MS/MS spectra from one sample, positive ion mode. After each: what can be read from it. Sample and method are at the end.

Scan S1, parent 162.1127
1) 60.081/200 C3H10N+
2) 85.029/57 C4H5O2+ loss of C3H11NO
3) 102.092/55 C5H12NO+ loss of C2H4O2
4) 103.039/244 C4H7O3+ loss of C3H9N
5) 104.042/12
6) 162.113/999 C7H16NO3+ (precursor)
Identity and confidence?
The ion is C7H16NO3+. Observed at 0.6 min.

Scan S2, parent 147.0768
1) 60.081/39
2) 84.045/999 C4H6NO+ loss of CH5NO2
3) 84.081/203
4) 85.048/39
5) 87.044/73
6) 101.071/55 C4H9N2O+ loss of CH2O2
7) 102.055/92 C4H8NO2+ loss of CH3NO
8) 130.050/825 C5H8NO3+ loss of NH3
9) 130.087/74
10) 131.054/49
11) 147.077/47 C5H11N2O3+ (precursor)
What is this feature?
Putatively Glutamine (C5H10N2O3, [M+H]+): NC(=O)CCC(N)C(=O)O. Belongs to Carboxylic acids and derivatives. Observed at 0.7 min.

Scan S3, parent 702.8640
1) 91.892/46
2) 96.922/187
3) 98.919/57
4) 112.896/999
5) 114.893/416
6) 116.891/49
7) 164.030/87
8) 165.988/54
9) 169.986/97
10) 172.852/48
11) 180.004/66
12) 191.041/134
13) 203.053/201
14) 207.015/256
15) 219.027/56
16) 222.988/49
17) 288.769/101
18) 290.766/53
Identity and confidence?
Unknown. Observed at 0.6 min.

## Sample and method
Species: Rattus norvegicus
Acquired on: Q Exactive
Sex: female
Data set: Nicotine Feeding Response Metabolomics
